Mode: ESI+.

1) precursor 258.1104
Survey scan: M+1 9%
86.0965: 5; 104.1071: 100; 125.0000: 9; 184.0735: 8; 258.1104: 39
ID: [M]+, C8H21NO6P, O(CC(O)CO)P(=O)(O)OCC[N+](C)(C)C, Glycero-3-phosphocholine [level 2] Regioisomers cannot be ruled out by MS2. Observed at 522 s. Collision energy 30.
Peaks:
  m/z 258.1104 C8H21NO6P+ precursor
  m/z 184.0735 C5H15NO4P+ (C3H6O2 lost)
  m/z 125.0000 C2H6O4P+
  m/z 104.1071 C5H14NO+
  m/z 86.0965 C5H12N+

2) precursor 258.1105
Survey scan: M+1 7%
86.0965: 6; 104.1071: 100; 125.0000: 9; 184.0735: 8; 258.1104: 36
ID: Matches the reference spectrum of Glycero-3-phosphocholine. Formula C8H21NO6P, ion [M]+, structure C[N+](C)(C)CCOP(=O)(O)OCC(O)CO. Observed at 519 s. Collision energy 30.
Peaks:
  m/z 258.1104 C8H21NO6P+ precursor
  m/z 184.0735 C5H15NO4P+ (C3H6O2 lost)
  m/z 125.0000 C2H6O4P+
  m/z 104.1071 C5H14NO+
  m/z 86.0965 C5H12N+

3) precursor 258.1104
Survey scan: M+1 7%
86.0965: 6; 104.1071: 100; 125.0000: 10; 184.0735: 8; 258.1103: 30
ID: [M]+ of Glycero-3-phosphocholine (C8H21NO6P); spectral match. C[N+](C)(C)CCOP(=O)(O)OCC(O)CO. Observed at 526 s. Collision energy 30.
Peaks:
  m/z 258.1103 C8H21NO6P+ precursor
  m/z 184.0735 C5H15NO4P+ (C3H6O2 lost)
  m/z 125.0000 C2H6O4P+
  m/z 104.1071 C5H14NO+
  m/z 86.0965 C5H12N+

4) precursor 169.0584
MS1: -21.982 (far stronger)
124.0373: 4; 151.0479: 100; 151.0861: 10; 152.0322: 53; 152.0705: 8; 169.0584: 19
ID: C5H10N2O3, seen as [M+Na]+; assigned to Glutamine, NC(=O)CCC(N)C(=O)O. Class: Carboxylic acids and derivatives. Observed at 516 s. Collision energy 30.
Peaks:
  m/z 169.0584 C5H10N2NaO3+ precursor
  m/z 152.0322 C5H7NNaO3+ (NH3 lost)
  m/z 151.0479 C5H8N2NaO2+ (H2O lost)
  m/z 124.0373 C4H7NNaO2+ (CH3NO lost)
Chance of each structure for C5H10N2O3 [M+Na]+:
  Glutamine, NC(=O)CCC(N)C(=O)O: 0.93
  other: 0.07

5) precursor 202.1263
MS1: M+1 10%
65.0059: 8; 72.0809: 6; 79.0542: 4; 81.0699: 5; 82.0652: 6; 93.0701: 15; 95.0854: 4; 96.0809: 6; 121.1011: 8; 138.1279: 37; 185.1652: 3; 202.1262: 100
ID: Tentative: 9-methanesulfinylnonanenitrile (C10H19NOS, [M+H]+), CS(=O)CCCCCCCCC#N, or a close isomer. Observed at 521 s. Collision energy 30.
Peaks:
  m/z 202.1262 C10H20NOS+ precursor
  m/z 138.1279 C9H16N+ (CH4OS lost)
  m/z 121.1011 C9H13+ (CH7NOS lost)
  m/z 96.0809 C6H10N+
  m/z 95.0854 C7H11+
  m/z 93.0701 C7H9+
  m/z 82.0652 C5H8N+
  m/z 81.0699 C6H9+
  m/z 79.0542 C6H7+

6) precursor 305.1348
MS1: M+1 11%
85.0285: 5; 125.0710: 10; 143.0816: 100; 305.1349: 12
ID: Likely formula C12H20N2O7 ([M+H]+, ion C12H21N2O7+). Observed at 514 s. Collision energy 30.
Peaks:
  m/z 305.1349 C12H21N2O7+ precursor
  m/z 143.0816 C6H11N2O2+
  m/z 125.0710 C6H9N2O+
  m/z 85.0285 C4H5O2+

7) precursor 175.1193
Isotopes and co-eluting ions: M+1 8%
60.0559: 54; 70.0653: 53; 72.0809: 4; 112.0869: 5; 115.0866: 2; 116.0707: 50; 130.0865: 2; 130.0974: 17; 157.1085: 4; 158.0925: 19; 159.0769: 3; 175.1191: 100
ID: C6H14N4O2, seen as [M+H]+. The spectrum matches Arginine, C(CN=C(N)N)CC(N)C(=O)O (MSI level 2). No standard was run, so an isomer is possible. Class: Organic acids and derivatives / Carboxylic acids and derivatives. Observed at 524 s. Collision energy 30.
Peaks:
  m/z 175.1191 C6H15N4O2+ precursor
  m/z 158.0925 C6H12N3O2+ (NH3 lost)
  m/z 157.1085 C6H13N4O+ (H2O lost)
  m/z 130.0974 C5H12N3O+ (CH3NO lost)
  m/z 116.0707 C5H10NO2+ from *CCCC(N)C(=O)O
  m/z 115.0866 C5H11N2O+ (CH4N2O lost)
  m/z 112.0869 C5H10N3+ (CH5NO2 lost)
  m/z 72.0809 C4H10N+
  m/z 70.0653 C4H8N+

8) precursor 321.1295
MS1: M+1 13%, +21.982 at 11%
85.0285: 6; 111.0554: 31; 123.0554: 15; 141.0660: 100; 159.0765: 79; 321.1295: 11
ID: Likely formula C12H20N2O8 ([M+H]+, ion C12H21N2O8+). Observed at 527 s. Collision energy 30.
Peaks:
  m/z 321.1295 C12H21N2O8+ precursor
  m/z 159.0765 C6H11N2O3+
  m/z 141.0660 C6H9N2O2+
  m/z 123.0554 C6H7N2O+
  m/z 111.0554 C5H7N2O+
  m/z 85.0285 C4H5O2+

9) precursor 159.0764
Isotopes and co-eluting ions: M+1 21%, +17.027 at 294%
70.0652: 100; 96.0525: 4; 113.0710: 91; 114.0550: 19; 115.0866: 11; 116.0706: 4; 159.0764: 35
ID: Unknown. Observed at 521 s. Collision energy 30.

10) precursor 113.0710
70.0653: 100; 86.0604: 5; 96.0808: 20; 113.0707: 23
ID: Likely formula C5H8N2O ([M+H]+, ion C5H9N2O+). Observed at 525 s. Collision energy 30.
Peaks:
  m/z 113.0707 C5H9N2O+ precursor
  m/z 86.0604 C4H8NO+ (HCN lost)
  m/z 70.0653 C4H8N+ (HNCO lost)

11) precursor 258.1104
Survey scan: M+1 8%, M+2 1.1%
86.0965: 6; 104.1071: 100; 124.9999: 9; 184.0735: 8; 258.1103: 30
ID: Glycero-3-phosphocholine, C8H21NO6P, [M]+, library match (level 2). SMILES C[N+](C)(C)CCOP(=O)(O)OCC(O)CO. Observed at 516 s. Collision energy 30.
Peaks:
  m/z 258.1103 C8H21NO6P+ precursor
  m/z 184.0735 C5H15NO4P+ (C3H6O2 lost)
  m/z 124.9999 C2H6O4P+
  m/z 104.1071 C5H14NO+
  m/z 86.0965 C5H12N+

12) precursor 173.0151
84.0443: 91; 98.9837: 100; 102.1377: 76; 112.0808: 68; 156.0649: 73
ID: No confident match or formula. Observed at 518 s. Collision energy 30.

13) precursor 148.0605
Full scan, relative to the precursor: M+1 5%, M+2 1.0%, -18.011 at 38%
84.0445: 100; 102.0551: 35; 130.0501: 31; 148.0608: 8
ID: [M+H]+, C5H9NO4, NC(CCC(=O)O)C(=O)O, glutamic acid [level 2] Regioisomers cannot be ruled out by MS2. Class: Carboxylic acids and derivatives. Observed at 518 s. Collision energy 30.
Peaks:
  m/z 148.0608 C5H10NO4+ precursor
  m/z 130.0501 C5H8NO3+ (H2O lost)
  m/z 102.0551 C4H8NO2+ (CH2O2 lost)
  m/z 84.0445 C4H6NO+ (CH2O2 + H2O lost)

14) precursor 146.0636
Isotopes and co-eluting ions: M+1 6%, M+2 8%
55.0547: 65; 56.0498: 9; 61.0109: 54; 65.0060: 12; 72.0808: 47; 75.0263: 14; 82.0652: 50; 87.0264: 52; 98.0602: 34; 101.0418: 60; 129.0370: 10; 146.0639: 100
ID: The ion is C6H12NOS+. Observed at 517 s. Collision energy 30.
Peaks:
  m/z 146.0639 C6H12NOS+ precursor
  m/z 129.0370 C6H9OS+ (NH3 lost)
  m/z 101.0418 C5H9S+ (CH3NO lost)
  m/z 98.0602 C5H8NO+ (CH4S lost)
  m/z 87.0264 C4H7S+ (C2H5NO lost)
  m/z 82.0652 C5H8N+ (CH4OS lost)
  m/z 75.0263 C3H7S+ (C3H5NO lost)
  m/z 72.0808 C4H10N+ (C2H2OS lost)
  m/z 65.0060 CH5OS+ (C5H7N lost)
  m/z 61.0109 C2H5S+ (C4H7NO lost)
  m/z 56.0498 C3H6N+ (C3H6OS lost)
  m/z 55.0547 C4H7+ (C2H5NOS lost)

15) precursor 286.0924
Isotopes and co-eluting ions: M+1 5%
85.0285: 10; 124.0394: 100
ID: The ion is C12H16NO7+. Observed at 523 s. Collision energy 30.
Peaks:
  m/z 124.0394 C6H6NO2+
  m/z 85.0285 C4H5O2+
Chance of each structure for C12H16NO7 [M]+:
  N-Glucosylnicotinate, O=C(O)c1ccc[n+](C2OC(CO)C(O)C(O)C2O)c1: 0.41
  other: 0.59

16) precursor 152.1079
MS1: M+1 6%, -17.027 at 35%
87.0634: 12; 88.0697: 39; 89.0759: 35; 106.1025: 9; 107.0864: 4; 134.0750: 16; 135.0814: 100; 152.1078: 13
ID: No confident match or formula. Observed at 517 s. Collision energy 30.

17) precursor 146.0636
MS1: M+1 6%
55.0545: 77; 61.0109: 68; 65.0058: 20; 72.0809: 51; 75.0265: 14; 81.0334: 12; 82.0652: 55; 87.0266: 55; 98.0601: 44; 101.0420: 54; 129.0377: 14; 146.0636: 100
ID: The ion is C6H12NOS+. Class: Sulfoxides. Observed at 523 s. Collision energy 30.
Peaks:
  m/z 146.0636 C6H12NOS+ precursor
  m/z 129.0377 C6H9OS+ (NH3 lost)
  m/z 101.0420 C5H9S+ (CH3NO lost)
  m/z 98.0601 C5H8NO+ (CH4S lost)
  m/z 87.0266 C4H7S+ (C2H5NO lost)
  m/z 82.0652 C5H8N+ (CH4OS lost)
  m/z 81.0334 C5H5O+ (CH7NS lost)
  m/z 75.0265 C3H7S+ (C3H5NO lost)
  m/z 72.0809 C4H10N+ (C2H2OS lost)
  m/z 65.0058 CH5OS+ (C5H7N lost)
  m/z 61.0109 C2H5S+ (C4H7NO lost)
  m/z 55.0545 C4H7+ (C2H5NOS lost)

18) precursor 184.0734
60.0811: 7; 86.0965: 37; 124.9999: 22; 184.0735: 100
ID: The ion is C5H15NO4P+. Observed at 520 s. Collision energy 30.
Peaks:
  m/z 184.0735 C5H15NO4P+ precursor
  m/z 124.9999 C2H6O4P+ (C3H9N lost)
  m/z 86.0965 C5H12N+ (H3PO4 lost)
  m/z 60.0811 C3H10N+

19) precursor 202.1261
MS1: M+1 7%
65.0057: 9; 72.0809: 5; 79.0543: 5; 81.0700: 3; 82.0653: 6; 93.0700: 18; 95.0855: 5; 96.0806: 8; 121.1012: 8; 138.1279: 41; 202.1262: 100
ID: [M+H]+, C10H19NOS, C(CCC#N)CCCCCS(C)=O, 9-methanesulfinylnonanenitrile [level 2]. Class: Organosulfur compounds / Sulfoxides. Observed at 526 s. Collision energy 30.
Peaks:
  m/z 202.1262 C10H20NOS+ precursor
  m/z 138.1279 C9H16N+ from *CCCCCCCCC#N
  m/z 121.1012 C9H13+ (CH7NOS lost)
  m/z 96.0806 C6H10N+ from *CCCCCC#N
  m/z 95.0855 C7H11+
  m/z 93.0700 C7H9+
  m/z 82.0653 C5H8N+ from *CCCCC#N
  m/z 81.0700 C6H9+
  m/z 79.0543 C6H7+

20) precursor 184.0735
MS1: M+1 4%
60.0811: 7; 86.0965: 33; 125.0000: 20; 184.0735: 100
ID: The ion is C5H15NO4P+. Observed at 516 s. Collision energy 30.
Peaks:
  m/z 184.0735 C5H15NO4P+ precursor
  m/z 125.0000 C2H6O4P+ (C3H9N lost)
  m/z 86.0965 C5H12N+ (H3PO4 lost)
  m/z 60.0811 C3H10N+

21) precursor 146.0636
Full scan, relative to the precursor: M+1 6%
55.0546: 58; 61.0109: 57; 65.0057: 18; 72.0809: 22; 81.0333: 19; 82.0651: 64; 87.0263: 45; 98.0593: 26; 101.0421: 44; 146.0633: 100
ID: The ion is C6H12NOS+. Class: Sulfoxides. Observed at 527 s. Collision energy 30.
Peaks:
  m/z 146.0633 C6H12NOS+ precursor
  m/z 101.0421 C5H9S+ (CH3NO lost)
  m/z 98.0593 C5H8NO+ (CH4S lost)
  m/z 87.0263 C4H7S+ (C2H5NO lost)
  m/z 82.0651 C5H8N+ (CH4OS lost)
  m/z 81.0333 C5H5O+ (CH7NS lost)
  m/z 72.0809 C4H10N+ (C2H2OS lost)
  m/z 65.0057 CH5OS+ (C5H7N lost)
  m/z 61.0109 C2H5S+ (C4H7NO lost)
  m/z 55.0546 C4H7+ (C2H5NOS lost)

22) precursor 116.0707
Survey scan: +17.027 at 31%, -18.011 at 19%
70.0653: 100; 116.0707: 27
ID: The ion is C5H10NO2+. May be an in-source fragment. Observed at 524 s. Collision energy 30.
Peaks:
  m/z 116.0707 C5H10NO2+ precursor
  m/z 70.0653 C4H8N+ (CH2O2 lost)

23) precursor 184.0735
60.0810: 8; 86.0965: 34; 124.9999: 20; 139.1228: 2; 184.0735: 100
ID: The ion is C5H15NO4P+. Observed at 523 s. Collision energy 30.
Peaks:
  m/z 184.0735 C5H15NO4P+ precursor
  m/z 124.9999 C2H6O4P+ (C3H9N lost)
  m/z 86.0965 C5H12N+ (H3PO4 lost)
  m/z 60.0810 C3H10N+

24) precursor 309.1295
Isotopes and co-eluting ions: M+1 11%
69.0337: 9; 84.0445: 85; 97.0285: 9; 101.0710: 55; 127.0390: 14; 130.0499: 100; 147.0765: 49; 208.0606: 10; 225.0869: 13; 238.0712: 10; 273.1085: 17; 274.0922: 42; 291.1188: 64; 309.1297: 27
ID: Likely formula C11H20N2O8 ([M+H]+, ion C11H21N2O8+). Class: Carboxylic acids and derivatives. Observed at 526 s. Collision energy 30.
Peaks:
  m/z 309.1297 C11H21N2O8+ precursor
  m/z 291.1188 C11H19N2O7+ (H2O lost)
  m/z 274.0922 C11H16NO7+ (H2O + NH3 lost)
  m/z 273.1085 C11H17N2O6+ (2 H2O lost)
  m/z 238.0712 C11H12NO5+ (H9NO3 lost)
  m/z 225.0869 C10H13N2O4+ (CH8O4 lost)
  m/z 208.0606 C10H10NO4+
  m/z 147.0765 C5H11N2O3+
  m/z 130.0499 C5H8NO3+
  m/z 127.0390 C6H7O3+
  m/z 101.0710 C4H9N2O+
  m/z 97.0285 C5H5O2+
  m/z 84.0445 C4H6NO+
  m/z 69.0337 C4H5O+
Chance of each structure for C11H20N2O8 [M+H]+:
  NC(=O)CCC(N)C(=O)OC(C=O)C(O)C(O)C(O)CO: 0.20
  other: 0.80

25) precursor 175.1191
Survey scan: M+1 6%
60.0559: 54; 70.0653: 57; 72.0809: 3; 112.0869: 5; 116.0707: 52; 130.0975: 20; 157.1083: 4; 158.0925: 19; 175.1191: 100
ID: [M+H]+, C6H14N4O2, NC(N)=NCCCC(N)C(=O)O, Arginine [level 2]. Belongs to Organic acids and derivatives / Carboxylic acids and derivatives. Observed at 517 s. Collision energy 30.
Peaks:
  m/z 175.1191 C6H15N4O2+ precursor
  m/z 158.0925 C6H12N3O2+ (NH3 lost)
  m/z 157.1083 C6H13N4O+ (H2O lost)
  m/z 130.0975 C5H12N3O+ (CH3NO lost)
  m/z 116.0707 C5H10NO2+ from *CCCC(N)C(=O)O
  m/z 112.0869 C5H10N3+ (CH5NO2 lost)
  m/z 72.0809 C4H10N+
  m/z 70.0653 C4H8N+

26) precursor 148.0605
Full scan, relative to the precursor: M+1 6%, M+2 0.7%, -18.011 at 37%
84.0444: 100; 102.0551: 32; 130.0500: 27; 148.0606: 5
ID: C5H9NO4, seen as [M+H]+; assigned to glutamic acid, NC(CCC(=O)O)C(=O)O. Class: Carboxylic acids and derivatives. Observed at 525 s. Collision energy 30.
Peaks:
  m/z 148.0606 C5H10NO4+ precursor
  m/z 130.0500 C5H8NO3+ (H2O lost)
  m/z 102.0551 C4H8NO2+ (CH2O2 lost)
  m/z 84.0444 C4H6NO+ (CH2O2 + H2O lost)
Chance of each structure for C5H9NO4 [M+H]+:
  glutamic acid, NC(CCC(=O)O)C(=O)O: 0.93
  other: 0.07

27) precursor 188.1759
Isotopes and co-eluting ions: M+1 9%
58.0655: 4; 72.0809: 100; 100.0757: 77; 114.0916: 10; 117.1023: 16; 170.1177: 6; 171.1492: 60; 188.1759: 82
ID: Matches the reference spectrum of N1-Acetylspermidine. Formula C9H21N3O, ion [M+H]+, structure CC(=O)NCCCNCCCCN. A positional isomer or stereoisomer could give the same spectrum. Compound class: Organic acids and derivatives > Carboximidic acids and derivatives. Observed at 527 s. Collision energy 30.
Peaks:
  m/z 188.1759 C9H22N3O+ precursor
  m/z 171.1492 C9H19N2O+ (NH3 lost)
  m/z 117.1023 C5H13N2O+ from *NCCCNC(C)=O
  m/z 114.0916 C6H12NO+ (C3H10N2 lost)
  m/z 100.0757 C5H10NO+ from *CCCNC(C)=O
  m/z 72.0809 C4H10N+ from *CCCCN
  m/z 58.0655 C3H8N+

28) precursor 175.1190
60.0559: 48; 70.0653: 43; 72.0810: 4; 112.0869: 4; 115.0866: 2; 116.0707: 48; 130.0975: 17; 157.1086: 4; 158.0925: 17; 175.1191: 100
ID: [M+H]+, C6H14N4O2, O=C(O)C(N)CCCN=C(N)N, Arginine [level 2] No standard was run, so an isomer is possible. (Organic acids and derivatives > Carboxylic acids and derivatives). Observed at 520 s. Collision energy 30.
Peaks:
  m/z 175.1191 C6H15N4O2+ precursor
  m/z 158.0925 C6H12N3O2+ (NH3 lost)
  m/z 157.1086 C6H13N4O+ (H2O lost)
  m/z 130.0975 C5H12N3O+ (CH3NO lost)
  m/z 116.0707 C5H10NO2+ from *CCCC(N)C(=O)O
  m/z 115.0866 C5H11N2O+ (CH4N2O lost)
  m/z 112.0869 C5H10N3+ (CH5NO2 lost)
  m/z 72.0810 C4H10N+
  m/z 70.0653 C4H8N+

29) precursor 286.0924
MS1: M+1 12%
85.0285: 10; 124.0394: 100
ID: The ion is C12H16NO7+. Observed at 519 s. Collision energy 30.
Peaks:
  m/z 124.0394 C6H6NO2+
  m/z 85.0285 C4H5O2+
Chance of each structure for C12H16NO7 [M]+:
  N-Glucosylnicotinate, O=C(O)c1ccc[n+](C2OC(CO)C(O)C(O)C2O)c1: 0.41
  other: 0.59

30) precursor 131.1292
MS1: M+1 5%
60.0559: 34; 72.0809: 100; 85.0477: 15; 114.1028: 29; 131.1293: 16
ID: The ion is C5H15N4+. Class: Organonitrogen compounds. Observed at 526 s. Collision energy 30.
Peaks:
  m/z 131.1293 C5H15N4+ precursor
  m/z 114.1028 C5H12N3+ (NH3 lost)
  m/z 72.0809 C4H10N+ (CH5N3 lost)

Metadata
Organism or sample type: Arabidopsis thaliana
MS platform: Thermo Q Exactive HF hybrid Orbitrap
Sample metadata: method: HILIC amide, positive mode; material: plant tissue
Data set: Arabidopsis Nit1 knockout metabolomics
Accession: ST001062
